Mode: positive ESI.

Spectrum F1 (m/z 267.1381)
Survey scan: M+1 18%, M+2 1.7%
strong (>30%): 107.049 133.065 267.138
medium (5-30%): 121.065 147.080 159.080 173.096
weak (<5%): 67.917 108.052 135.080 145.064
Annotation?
The ion is C18H19O2+. Eluted at 9.3 min. CE 30.
Peaks: 107.049 = C7H7O+ | 121.065 = C8H9O+ | 133.065 = C9H9O+ | 135.080 = C9H11O+ | 147.080 = C10H11O+ | 159.080 = C11H11O+ | 173.096 = C12H13O+ | 267.138 = C18H19O2+ precursor

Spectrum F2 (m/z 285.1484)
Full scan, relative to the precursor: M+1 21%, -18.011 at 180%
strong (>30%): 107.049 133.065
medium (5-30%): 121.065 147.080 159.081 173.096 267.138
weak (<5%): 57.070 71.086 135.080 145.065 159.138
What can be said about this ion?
[M+H-H2O]+ of Enterodiol (C18H22O4); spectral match. C(c1cccc(O)c1)C(CO)C(CO)Cc1cccc(O)c1. Eluted at 9.3 min. CE 30.
Peaks: 107.049 = C7H7O+ | 121.065 = C8H9O+ | 133.065 = C9H9O+ | 135.080 = C9H11O+ | 145.065 = C10H9O+ | 147.080 = C10H11O+ | 159.081 = C11H11O+ | 173.096 = C12H13O+ | 267.138 = C18H19O2+

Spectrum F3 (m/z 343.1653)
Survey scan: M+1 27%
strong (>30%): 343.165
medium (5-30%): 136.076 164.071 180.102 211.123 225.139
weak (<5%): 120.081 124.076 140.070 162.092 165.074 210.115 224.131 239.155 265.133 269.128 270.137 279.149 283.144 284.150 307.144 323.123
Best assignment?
The ion is C19H23N2O4+. May be an in-source fragment. Eluted at 9.5 min. CE 30.
Peaks: 120.081 = C8H10N+ | 124.076 = C7H10NO+ | 136.076 = C8H10NO+ | 162.092 = C10H12NO+ | 164.071 = C9H10NO2+ | 180.102 = C10H14NO2+ | 211.123 = C14H15N2+ | 225.139 = C15H17N2+ | 239.155 = C16H19N2+ | 265.133 = C17H17N2O+ | 269.128 = C16H17N2O2+ | 283.144 = C17H19N2O2+ | 343.165 = C19H23N2O4+ precursor

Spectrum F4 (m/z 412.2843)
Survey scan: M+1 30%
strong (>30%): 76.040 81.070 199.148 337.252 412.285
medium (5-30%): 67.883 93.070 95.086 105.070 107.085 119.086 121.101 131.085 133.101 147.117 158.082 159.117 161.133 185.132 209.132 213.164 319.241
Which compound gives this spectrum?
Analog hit: Glycoursodeoxycholic acid | CC(CCC(=O)NCC(=O)O)C1CCC2C3C(O)CC4CC(O)CCC4(C)C3CCC12C | [M+H-2H2O]+ | delta -2.0157 | -H2. Ion formula C26H38NO3+. Treat the relationship as a lead only. Eluted at 9.8 min. CE 30.
Peaks: 76.040 = C2H6NO2+ | 81.070 = C6H9+ | 93.070 = C7H9+ | 95.086 = C7H11+ | 105.070 = C8H9+ | 107.085 = C8H11+ | 119.086 = C9H11+ | 121.101 = C9H13+ | 131.085 = C10H11+ | 147.117 = C11H15+ | 158.082 = C7H12NO3+ | 159.117 = C12H15+ | 161.133 = C12H17+ | 185.132 = C14H17+ | 199.148 = C15H19+ | 209.132 = C16H17+ | 213.164 = C16H21+ | 319.241 = C24H31+ | 337.252 = C24H33O+ | 412.285 = C26H38NO3+ precursor

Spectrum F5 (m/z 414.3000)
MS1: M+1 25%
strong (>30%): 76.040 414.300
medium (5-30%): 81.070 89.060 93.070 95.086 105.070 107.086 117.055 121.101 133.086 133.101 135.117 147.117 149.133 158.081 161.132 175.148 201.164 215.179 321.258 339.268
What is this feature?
[M+H-2H2O]+ of C26H43NO5: Glycoursodeoxycholic acid, CC(CCC(=O)NCC(=O)O)C1CCC2C3C(O)CC4CC(O)CCC4(C)C3CCC12C, or an isomer much like it. Class: Steroids and steroid derivatives. Eluted at 9.9 min. CE 30.
Peaks: 76.040 = C2H6NO2+ | 81.070 = C6H9+ | 93.070 = C7H9+ | 95.086 = C7H11+ | 105.070 = C8H9+ | 107.086 = C8H11+ | 117.055 = C5H9O3+ | 121.101 = C9H13+ | 135.117 = C10H15+ | 147.117 = C11H15+ | 149.133 = C11H17+ | 158.081 = C7H12NO3+ | 161.132 = C12H17+ | 175.148 = C13H19+ | 201.164 = C15H21+ | 215.179 = C16H23+ | 321.258 = C24H33+ | 339.268 = C24H35O+ | 414.300 = C26H40NO3+ precursor
Candidates for C26H43NO5 [M+H-2H2O]+, with the chance of each: Glycoursodeoxycholic acid, CC(CCC(=O)NCC(=O)O)C1CCC2C3C(O)CC4CC(O)CCC4(C)C3CCC12C: 0.40 | glycodeoxycholic acid, CC(CCC(=O)NCC(=O)O)C1CCC2C3CCC4CC(O)CCC4(C)C3CC(O)C12C: 0.03 | Glycohyodeoxycholic acid, CC(CCC(=O)NCC(=O)O)C1CCC2C3CC(O)C4CC(O)CCC4(C)C3CCC12C: 0.03 | something else: 0.54

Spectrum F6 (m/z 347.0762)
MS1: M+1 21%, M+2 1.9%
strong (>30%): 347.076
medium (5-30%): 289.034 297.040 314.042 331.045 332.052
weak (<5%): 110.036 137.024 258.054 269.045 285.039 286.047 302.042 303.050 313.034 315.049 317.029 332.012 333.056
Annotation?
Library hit: Axillarin; C17H14O8; [M+H]+; COc1c(O)cc2oc(-c3ccc(O)c(O)c3)c(OC)c(=O)c2c1O. Class: Phenylpropanoids and polyketides / Flavonoids. Eluted at 10.1 min. CE 30.
Peaks: 137.024 = C7H5O3+ | 269.045 = C15H9O5+ | 285.039 = C15H9O6+ | 286.047 = C15H10O6+• | 289.034 = C14H9O7+ | 297.040 = C16H9O6+ | 303.050 = C15H11O7+ | 313.034 = C16H9O7+ | 314.042 = C16H10O7+• | 315.049 = C16H11O7+ | 317.029 = C15H9O8+ | 331.045 = C16H11O8+ | 332.052 = C16H12O8+• | 347.076 = C17H15O8+ precursor

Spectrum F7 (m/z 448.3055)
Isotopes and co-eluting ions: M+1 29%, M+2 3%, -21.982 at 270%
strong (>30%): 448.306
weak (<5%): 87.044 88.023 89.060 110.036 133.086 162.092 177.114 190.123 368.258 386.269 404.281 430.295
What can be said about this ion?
The ion is C26H42NO5+. Eluted at 11.1 min. CE 30.
Peaks: 87.044 = C4H7O2+ | 110.036 = C6H6O2+• | 162.092 = C10H12NO+ | 190.123 = C12H16NO+ | 368.258 = C24H34NO2+ | 386.269 = C24H36NO3+ | 404.281 = C24H38NO4+ | 430.295 = C26H40NO4+ | 448.306 = C26H42NO5+ precursor

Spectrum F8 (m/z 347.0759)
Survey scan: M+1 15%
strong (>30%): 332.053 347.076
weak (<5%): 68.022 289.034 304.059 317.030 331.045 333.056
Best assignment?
The ion is C17H15O8+. Eluted at 11.2 min. CE 30.
Peaks: 317.030 = C15H9O8+ | 331.045 = C16H11O8+ | 332.053 = C16H12O8+• | 347.076 = C17H15O8+ precursor

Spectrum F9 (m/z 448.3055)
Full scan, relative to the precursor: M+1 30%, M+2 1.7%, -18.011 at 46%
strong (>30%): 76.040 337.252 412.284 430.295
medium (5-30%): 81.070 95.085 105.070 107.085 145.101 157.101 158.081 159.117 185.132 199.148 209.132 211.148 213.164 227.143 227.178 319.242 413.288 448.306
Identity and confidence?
The ion is C26H42NO5+. Class: Steroids and steroid derivatives. Eluted at 11.5 min. CE 30.
Peaks: 76.040 = C2H6NO2+ | 81.070 = C6H9+ | 95.085 = C7H11+ | 105.070 = C8H9+ | 107.085 = C8H11+ | 145.101 = C11H13+ | 157.101 = C12H13+ | 158.081 = C7H12NO3+ | 159.117 = C12H15+ | 185.132 = C14H17+ | 199.148 = C15H19+ | 209.132 = C16H17+ | 211.148 = C16H19+ | 213.164 = C16H21+ | 227.143 = C16H19O+ | 227.178 = C17H23+ | 319.242 = C24H31+ | 337.252 = C24H33O+ | 412.284 = C26H38NO3+ | 430.295 = C26H40NO4+ | 448.306 = C26H42NO5+ precursor

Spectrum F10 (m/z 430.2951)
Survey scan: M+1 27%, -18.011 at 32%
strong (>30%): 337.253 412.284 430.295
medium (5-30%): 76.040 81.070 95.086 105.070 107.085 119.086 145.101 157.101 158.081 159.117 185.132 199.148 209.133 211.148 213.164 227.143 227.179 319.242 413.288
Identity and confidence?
The ion is C26H40NO4+. Class: Steroids and steroid derivatives. Eluted at 11.6 min. CE 30.
Peaks: 76.040 = C2H6NO2+ | 81.070 = C6H9+ | 95.086 = C7H11+ | 105.070 = C8H9+ | 107.085 = C8H11+ | 119.086 = C9H11+ | 145.101 = C11H13+ | 157.101 = C12H13+ | 158.081 = C7H12NO3+ | 159.117 = C12H15+ | 185.132 = C14H17+ | 199.148 = C15H19+ | 209.133 = C16H17+ | 211.148 = C16H19+ | 213.164 = C16H21+ | 227.143 = C16H19O+ | 227.179 = C17H23+ | 319.242 = C24H31+ | 337.253 = C24H33O+ | 412.284 = C26H38NO3+ | 430.295 = C26H40NO4+ precursor

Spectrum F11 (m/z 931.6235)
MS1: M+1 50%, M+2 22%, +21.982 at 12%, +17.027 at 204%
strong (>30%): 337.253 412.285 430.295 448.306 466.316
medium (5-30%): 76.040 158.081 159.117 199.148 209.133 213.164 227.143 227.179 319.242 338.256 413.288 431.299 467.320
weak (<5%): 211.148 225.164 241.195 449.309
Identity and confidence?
The ion is C52H87N2O12+. Class: Steroids and steroid derivatives. Eluted at 11.6 min. CE 30.
Peaks: 76.040 = C2H6NO2+ | 158.081 = C7H12NO3+ | 159.117 = C12H15+ | 199.148 = C15H19+ | 209.133 = C16H17+ | 211.148 = C16H19+ | 213.164 = C16H21+ | 225.164 = C17H21+ | 227.143 = C16H19O+ | 227.179 = C17H23+ | 241.195 = C18H25+ | 319.242 = C24H31+ | 337.253 = C24H33O+ | 412.285 = C26H38NO3+ | 430.295 = C26H40NO4+ | 448.306 = C26H42NO5+ | 466.316 = C26H44NO6+

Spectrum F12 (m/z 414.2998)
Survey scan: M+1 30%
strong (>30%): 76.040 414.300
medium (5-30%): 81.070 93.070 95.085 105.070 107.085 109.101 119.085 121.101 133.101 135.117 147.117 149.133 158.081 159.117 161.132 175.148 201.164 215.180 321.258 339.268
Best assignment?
The ion is C26H40NO3+. Class: Steroids and steroid derivatives. May be an in-source fragment. Eluted at 11.6 min. CE 30.
Peaks: 76.040 = C2H6NO2+ | 81.070 = C6H9+ | 93.070 = C7H9+ | 95.085 = C7H11+ | 105.070 = C8H9+ | 107.085 = C8H11+ | 109.101 = C8H13+ | 119.085 = C9H11+ | 121.101 = C9H13+ | 135.117 = C10H15+ | 147.117 = C11H15+ | 149.133 = C11H17+ | 158.081 = C7H12NO3+ | 159.117 = C12H15+ | 161.132 = C12H17+ | 175.148 = C13H19+ | 201.164 = C15H21+ | 215.180 = C16H23+ | 321.258 = C24H33+ | 339.268 = C24H35O+ | 414.300 = C26H40NO3+ precursor

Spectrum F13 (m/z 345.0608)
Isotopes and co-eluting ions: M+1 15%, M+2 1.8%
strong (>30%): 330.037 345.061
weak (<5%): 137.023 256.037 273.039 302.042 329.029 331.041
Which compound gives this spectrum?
Level 3: related to the [M+H]+ ion of Herbacetin 7-methyl ether, COc1cc(O)c2c(=O)c(O)c(-c3ccc(O)cc3)oc2c1O, with +CO (+27.9949 Da). Likely C17H12O8, observed as [M+H]+. Treat the relationship as a lead only. Eluted at 11.6 min. CE 30.
Peaks: 137.023 = C7H5O3+ | 273.039 = C14H9O6+ | 329.029 = C16H9O8+ | 330.037 = C16H10O8+• | 345.061 = C17H13O8+ precursor

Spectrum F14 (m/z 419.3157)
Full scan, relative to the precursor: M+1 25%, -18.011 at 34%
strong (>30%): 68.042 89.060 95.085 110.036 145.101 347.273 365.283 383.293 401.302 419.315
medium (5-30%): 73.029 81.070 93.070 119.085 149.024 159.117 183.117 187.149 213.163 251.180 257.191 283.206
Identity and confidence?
The ion is C26H43O4+. Class: Steroids and steroid derivatives. Eluted at 11.6 min. CE 30.
Peaks: 73.029 = C3H5O2+ | 81.070 = C6H9+ | 93.070 = C7H9+ | 95.085 = C7H11+ | 110.036 = C6H6O2+• | 119.085 = C9H11+ | 145.101 = C11H13+ | 149.024 = C8H5O3+ | 159.117 = C12H15+ | 183.117 = C14H15+ | 187.149 = C14H19+ | 213.163 = C16H21+ | 347.273 = C26H35+ | 365.283 = C26H37O+ | 383.293 = C26H39O2+ | 419.315 = C26H43O4+ precursor

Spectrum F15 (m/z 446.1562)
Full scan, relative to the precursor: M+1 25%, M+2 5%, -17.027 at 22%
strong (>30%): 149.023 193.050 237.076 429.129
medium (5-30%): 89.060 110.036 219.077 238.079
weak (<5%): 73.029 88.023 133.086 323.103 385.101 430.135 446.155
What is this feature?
The ion is best explained as C21H24N3O8+. Eluted at 11.6 min. CE 30.
Peaks: 73.029 = C3H5O2+ | 89.060 = C4H9O2+ | 149.023 = C8H5O3+ | 193.050 = C10H9O4+ | 219.077 = C11H11N2O3+ | 237.076 = C12H13O5+ | 429.129 = C21H21N2O8+ | 446.155 = C21H24N3O8+ precursor

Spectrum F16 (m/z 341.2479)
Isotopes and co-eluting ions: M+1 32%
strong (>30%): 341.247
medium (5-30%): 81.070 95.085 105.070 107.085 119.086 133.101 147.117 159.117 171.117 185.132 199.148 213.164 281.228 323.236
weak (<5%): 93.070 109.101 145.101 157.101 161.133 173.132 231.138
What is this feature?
The ion is C23H33O2+. Class: Steroids and steroid derivatives. Eluted at 11.7 min. CE 30.
Peaks: 81.070 = C6H9+ | 93.070 = C7H9+ | 95.085 = C7H11+ | 105.070 = C8H9+ | 107.085 = C8H11+ | 109.101 = C8H13+ | 119.086 = C9H11+ | 145.101 = C11H13+ | 147.117 = C11H15+ | 157.101 = C12H13+ | 159.117 = C12H15+ | 161.133 = C12H17+ | 171.117 = C13H15+ | 173.132 = C13H17+ | 185.132 = C14H17+ | 199.148 = C15H19+ | 213.164 = C16H21+ | 231.138 = C15H19O2+ | 281.228 = C21H29+ | 323.236 = C23H31O+ | 341.247 = C23H33O2+ precursor

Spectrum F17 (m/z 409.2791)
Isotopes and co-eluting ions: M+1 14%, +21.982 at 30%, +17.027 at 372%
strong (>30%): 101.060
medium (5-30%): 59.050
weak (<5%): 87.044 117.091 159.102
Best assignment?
Likely formula C20H40O8 ([M+H]+, ion C20H41O8+). Eluted at 12.1 min. CE 30.
Peaks: 59.050 = C3H7O+ | 101.060 = C5H9O2+

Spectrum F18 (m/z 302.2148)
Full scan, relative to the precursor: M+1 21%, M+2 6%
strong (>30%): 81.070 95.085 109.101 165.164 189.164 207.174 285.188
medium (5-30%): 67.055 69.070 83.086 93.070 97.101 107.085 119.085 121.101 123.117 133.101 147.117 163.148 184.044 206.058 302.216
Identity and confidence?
Best ion formula, uncertain: C16H32NO2S+. Eluted at 12.1 min. CE 30.
Peaks: 67.055 = C5H7+ | 69.070 = C5H9+ | 81.070 = C6H9+ | 83.086 = C6H11+ | 93.070 = C7H9+ | 95.085 = C7H11+ | 97.101 = C7H13+ | 107.085 = C8H11+ | 109.101 = C8H13+ | 119.085 = C9H11+ | 121.101 = C9H13+ | 123.117 = C9H15+ | 147.117 = C11H15+ | 163.148 = C12H19+ | 165.164 = C12H21+ | 189.164 = C14H21+ | 207.174 = C14H23O+ | 285.188 = C16H29O2S+ | 302.216 = C16H32NO2S+ precursor

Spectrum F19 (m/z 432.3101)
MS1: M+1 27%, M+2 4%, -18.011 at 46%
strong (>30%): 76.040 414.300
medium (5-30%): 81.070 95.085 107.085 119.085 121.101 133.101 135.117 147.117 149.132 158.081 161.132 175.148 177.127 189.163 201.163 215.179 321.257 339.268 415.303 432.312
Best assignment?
The ion is C26H42NO4+. Class: Steroids and steroid derivatives. Eluted at 12.3 min. CE 30.
Peaks: 76.040 = C2H6NO2+ | 81.070 = C6H9+ | 95.085 = C7H11+ | 107.085 = C8H11+ | 119.085 = C9H11+ | 121.101 = C9H13+ | 135.117 = C10H15+ | 147.117 = C11H15+ | 149.132 = C11H17+ | 158.081 = C7H12NO3+ | 161.132 = C12H17+ | 175.148 = C13H19+ | 177.127 = C12H17O+ | 189.163 = C14H21+ | 201.163 = C15H21+ | 215.179 = C16H23+ | 321.257 = C24H33+ | 339.268 = C24H35O+ | 414.300 = C26H40NO3+ | 432.312 = C26H42NO4+ precursor

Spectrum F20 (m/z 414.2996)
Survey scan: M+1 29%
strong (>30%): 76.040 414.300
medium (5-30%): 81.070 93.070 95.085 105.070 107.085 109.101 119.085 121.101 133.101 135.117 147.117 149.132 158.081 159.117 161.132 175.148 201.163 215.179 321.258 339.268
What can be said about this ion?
The ion is C26H40NO3+. May be an in-source fragment. Co-elutes with F19, which gives this ion as a fragment: possibly formed in the source. Eluted at 12.3 min. CE 30.
Peaks: 76.040 = C2H6NO2+ | 81.070 = C6H9+ | 93.070 = C7H9+ | 95.085 = C7H11+ | 105.070 = C8H9+ | 107.085 = C8H11+ | 109.101 = C8H13+ | 119.085 = C9H11+ | 121.101 = C9H13+ | 135.117 = C10H15+ | 147.117 = C11H15+ | 149.132 = C11H17+ | 158.081 = C7H12NO3+ | 159.117 = C12H15+ | 161.132 = C12H17+ | 175.148 = C13H19+ | 201.163 = C15H21+ | 215.179 = C16H23+ | 321.258 = C24H33+ | 339.268 = C24H35O+ | 414.300 = C26H40NO3+ precursor

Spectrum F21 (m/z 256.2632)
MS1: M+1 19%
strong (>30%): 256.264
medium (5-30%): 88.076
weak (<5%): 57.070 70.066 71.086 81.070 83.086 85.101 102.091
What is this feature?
The ion is C16H34NO+. Class: Fatty Acyls. Eluted at 12.3 min. CE 30.
Peaks: 57.070 = C4H9+ | 70.066 = C4H8N+ | 71.086 = C5H11+ | 81.070 = C6H9+ | 83.086 = C6H11+ | 85.101 = C6H13+ | 88.076 = C4H10NO+ | 102.091 = C5H12NO+ | 256.264 = C16H34NO+ precursor

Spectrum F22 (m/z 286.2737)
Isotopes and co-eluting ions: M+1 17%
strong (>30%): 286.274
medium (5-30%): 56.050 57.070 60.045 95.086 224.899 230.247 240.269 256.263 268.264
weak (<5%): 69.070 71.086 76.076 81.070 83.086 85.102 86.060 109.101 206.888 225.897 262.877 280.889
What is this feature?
The ion is C17H36NO2+. Class: Organooxygen compounds. Eluted at 12.7 min. CE 30.
Peaks: 56.050 = C3H6N+ | 57.070 = C4H9+ | 60.045 = C2H6NO+ | 69.070 = C5H9+ | 71.086 = C5H11+ | 76.076 = C3H10NO+ | 81.070 = C6H9+ | 83.086 = C6H11+ | 85.102 = C6H13+ | 86.060 = C4H8NO+ | 95.086 = C7H11+ | 109.101 = C8H13+ | 230.247 = C14H32NO+ | 240.269 = C16H34N+ | 256.263 = C16H34NO+ | 268.264 = C17H34NO+ | 286.274 = C17H36NO2+ precursor

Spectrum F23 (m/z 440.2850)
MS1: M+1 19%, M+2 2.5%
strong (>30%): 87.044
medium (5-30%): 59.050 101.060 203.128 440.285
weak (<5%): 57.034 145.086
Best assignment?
C20H42NO9+ fits the precursor and fragments; [M+NH4]+ of C20H38O9. Structure not assigned. Eluted at 12.8 min. CE 30.
Peaks: 59.050 = C3H7O+ | 87.044 = C4H7O2+ | 101.060 = C5H9O2+ | 203.128 = C10H19O4+ | 440.285 = C20H42NO9+ precursor

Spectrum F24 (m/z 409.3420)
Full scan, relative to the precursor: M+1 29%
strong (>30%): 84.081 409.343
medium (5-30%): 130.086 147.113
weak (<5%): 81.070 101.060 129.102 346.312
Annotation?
Likely formula C24H44N2O3 ([M+H]+, ion C24H45N2O3+). Eluted at 12.8 min. CE 30.
Peaks: 84.081 = C5H10N+ | 130.086 = C6H12NO2+ | 147.113 = C6H15N2O2+ | 346.312 = C23H40NO+ | 409.343 = C24H45N2O3+ precursor

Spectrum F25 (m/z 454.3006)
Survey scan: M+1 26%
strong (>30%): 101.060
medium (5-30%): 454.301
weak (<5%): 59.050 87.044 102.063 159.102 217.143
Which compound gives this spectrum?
Formula only (level 4): C21H40O9, [M+NH4]+. Eluted at 12.9 min. CE 30.
Peaks: 87.044 = C4H7O2+ | 101.060 = C5H9O2+ | 454.301 = C21H44NO9+ precursor

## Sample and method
Instrument: Thermo Scientific Q Exactive Plus
MassIVE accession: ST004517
